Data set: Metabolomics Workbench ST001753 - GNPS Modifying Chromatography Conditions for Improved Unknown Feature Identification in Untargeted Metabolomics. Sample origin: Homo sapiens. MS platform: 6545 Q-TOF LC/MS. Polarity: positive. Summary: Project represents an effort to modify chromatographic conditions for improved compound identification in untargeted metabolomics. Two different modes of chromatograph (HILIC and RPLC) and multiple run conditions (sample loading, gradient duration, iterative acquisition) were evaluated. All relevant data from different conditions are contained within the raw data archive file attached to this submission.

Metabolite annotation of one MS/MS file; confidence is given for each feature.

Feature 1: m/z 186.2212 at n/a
41.039;8 C3H5+ (C9H23N lost) | 51.940;3 | 57.070;31 C4H9+ (C8H19N lost) | 58.073;4 | 60.044;2 | 74.096;13 C4H12N+ (C8H16 lost) | 82.958;4 | 85.935;1 | 86.096;5 C5H12N+ (C7H16 lost) | 88.113;2 | 110.968;3 | 124.964;2 | 127.884;2 | 128.142;8 | 130.159;64 C8H20N+ (C4H8 lost) | 140.910;2 | 167.869;2 | 186.220;100 C12H28N+ precursor
Result: The ion is C12H28N+. Class: Organonitrogen compounds. Estimated probability 1.00.

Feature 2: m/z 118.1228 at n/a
44.050;54 C2H6N+ (C4H10O lost) | 45.034;29 C2H5O+ (C4H11N lost) | 55.934;7 | 58.065;100 C3H8N+ (C3H8O lost) | 59.073;88 | 67.935;6 | 71.929;6 | 72.081;45 C4H10N+ (C2H6O lost) | 72.937;6 | 73.937;2 | 74.097;15 C4H12N+ (C2H4O lost) | 100.112;30 C6H14N+ (H2O lost) | 118.122;14 C6H16NO+ precursor
Result: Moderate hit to N,N-Diethylethanolamine, CCN(CC)CCO; C6H15NO as [M+H]+. The formula is firmer than the structure.

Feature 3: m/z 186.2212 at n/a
41.039;11 C3H5+ (C9H23N lost) | 43.055;3 C3H7+ (C9H21N lost) | 44.050;2 | 51.941;3 | 57.070;35 C4H9+ (C8H19N lost) | 72.080;2 | 74.097;17 C4H12N+ (C8H16 lost) | 84.959;3 | 109.962;2 | 112.948;2 | 128.144;6 | 130.159;54 C8H20N+ (C4H8 lost) | 186.220;100 C12H28N+ precursor
Result: The ion is C12H28N+. Class: Organonitrogen compounds. Estimated probability 1.00.

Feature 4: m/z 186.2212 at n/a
41.039;13 C3H5+ (C9H23N lost) | 57.070;37 C4H9+ (C8H19N lost) | 58.074;4 | 69.021;5 | 72.081;7 C4H10N+ (C8H18 lost) | 74.097;27 C4H12N+ (C8H16 lost) | 81.952;5 | 86.096;7 C5H12N+ (C7H16 lost) | 95.084;4 | 96.937;2 | 102.055;1 | 109.956;4 | 124.960;3 | 128.141;7 | 130.159;40 C8H20N+ (C4H8 lost) | 143.878;2 | 157.886;4 | 186.221;100 C12H28N+ precursor
Result: The ion is C12H28N+. Estimated probability 1.00.

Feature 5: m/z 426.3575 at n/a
60.081;21 C3H10N+ | 67.054;4 C5H7+ | 71.049;4 C4H7O+ | 83.086;3 | 84.080;2 | 85.028;69 C4H5O2+ | 85.101;2 | 86.031;3 | 86.103;2 | 93.068;3 | 101.115;2 | 107.087;2 | 125.092;2 | 144.100;4 | 151.150;2 | 163.146;2 | 209.185;2 | 223.204;2 | 238.915;3 | 241.142;2 | 247.240;3 | 249.945;2 | 265.246;2 | 297.202;2 | 352.803;2 | 367.278;10 | 394.229;2 | 426.357;100 C25H48NO4+ precursor
Result: The ion is C25H48NO4+. Estimated probability 0.99.

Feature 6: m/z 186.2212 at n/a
41.039;19 C3H5+ (C9H23N lost) | 42.042;1 | 44.049;3 C2H6N+ (C10H22 lost) | 57.070;18 C4H9+ (C8H19N lost) | 70.063;2 | 74.097;14 C4H12N+ (C8H16 lost) | 84.958;3 | 86.094;2 | 96.938;3 | 97.946;2 | 103.054;2 | 124.963;1 | 127.952;2 | 128.144;1 | 130.159;37 C8H20N+ (C4H8 lost) | 138.977;1 | 143.944;1 | 154.890;1 | 186.221;100 C12H28N+ precursor
Result: The ion is C12H28N+. Class: Organonitrogen compounds. Estimated probability 1.00.

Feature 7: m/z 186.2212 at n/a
41.039;14 C3H5+ (C9H23N lost) | 52.950;1 | 53.939;3 | 57.070;31 C4H9+ (C8H19N lost) | 74.096;11 C4H12N+ (C8H16 lost) | 83.086;3 C6H11+ (C6H17N lost) | 84.960;1 | 86.095;1 | 98.960;1 | 99.055;2 | 109.962;1 | 112.900;2 | 121.103;1 | 128.141;4 | 130.158;24 C8H20N+ (C4H8 lost) | 138.981;3 | 140.915;2 | 142.069;2 | 157.888;2 | 171.103;1 | 186.221;100 C12H28N+ precursor
Result: The ion is C12H28N+. Estimated probability 1.00.

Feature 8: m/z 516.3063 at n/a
86.096;14 C5H12N+ | 100.111;3 | 104.107;100 C5H14NO+ | 146.978;3 | 171.100;2 | 311.257;4 | 382.757;4 | 454.139;2 | 457.151;4 | 457.231;64 C21H39NaO7P+ (C3H9N lost) | 458.231;10 | 516.304;70 C24H48NNaO7P+ precursor
Result: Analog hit: LPC 18:0 | [M+Na]+ | delta -30.0470 | -C2H6. So [M+Na]+ of C24H48NO7P.

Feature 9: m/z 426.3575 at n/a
46.067;8 | 59.049;5 C3H7O+ | 60.081;13 C3H10N+ | 81.071;4 | 85.028;100 C4H5O2+ | 93.071;6 | 107.087;4 | 117.958;5 | 121.102;6 | 123.117;7 C9H15+ | 135.117;3 | 144.102;3 | 166.122;7 C10H16NO+ | 181.158;6 C12H21O+ | 184.893;4 | 209.190;7 C14H25O+ | 247.245;4 | 265.245;9 | 275.198;4 | 283.184;3 | 317.796;4 | 320.874;4 | 361.793;4 | 362.119;4 | 366.195;4 | 367.285;5 C22H39O4+ (C3H9N lost) | 378.794;6 | 426.357;80 C25H48NO4+ precursor
Result: CAR 18:1, C25H47NO4, [M+H]+; acylcarnitine by its class-specific fragments.

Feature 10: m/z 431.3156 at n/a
90.978;9 | 97.065;63 C6H9O+ | 97.101;16 C7H13+ | 107.048;9 C7H7O+ | 109.099;11 | 133.099;19 | 135.080;19 C9H11O+ | 159.118;9 | 163.110;9 C11H15O+ | 163.147;8 C12H19+ | 165.130;10 | 173.130;11 | 177.128;30 | 184.071;24 | 201.166;11 | 209.128;10 | 213.170;10 | 251.175;10 | 269.189;29 C19H25O+ (C8H18O3 lost) | 271.204;20 C19H27O+ (C8H16O3 lost) | 297.220;20 C21H29O+ (C6H14O3 lost) | 298.220;12 | 367.298;43 C26H39O+ (CH2O2 + H2O lost) | 377.283;35 C27H37O+ (3 H2O lost) | 395.292;100 C27H39O2+ (2 H2O lost) | 396.292;13 | 413.303;42 C27H41O3+ (H2O lost) | 431.315;58 C27H43O4+ precursor
Result: The ion is C27H43O4+. Class: Steroids and steroid derivatives. Estimated probability 1.00.

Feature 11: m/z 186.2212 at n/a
41.039;10 C3H5+ (C9H23N lost) | 56.965;2 | 57.070;25 C4H9+ (C8H19N lost) | 72.080;1 | 73.953;4 | 74.097;5 C4H12N+ (C8H16 lost) | 84.045;1 | 84.957;2 | 86.097;4 C5H12N+ (C7H16 lost) | 86.952;2 | 95.945;2 | 128.144;2 C8H18N+ (C4H10 lost) | 130.159;36 C8H20N+ (C4H8 lost) | 131.161;1 | 186.221;100 C12H28N+ precursor
Result: The ion is C12H28N+. Estimated probability 1.00.

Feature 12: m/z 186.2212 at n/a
41.039;10 C3H5+ (C9H23N lost) | 55.054;3 C4H7+ (C8H21N lost) | 57.070;46 C4H9+ (C8H19N lost) | 70.981;2 | 71.049;6 | 72.081;3 C4H10N+ (C8H18 lost) | 74.096;21 C4H12N+ (C8H16 lost) | 84.960;1 | 86.096;2 C5H12N+ (C7H16 lost) | 88.076;2 | 109.960;4 | 125.868;3 | 128.141;3 | 130.159;47 C8H20N+ (C4H8 lost) | 186.221;100 C12H28N+ precursor
Result: The ion is C12H28N+. Estimated probability 1.00.
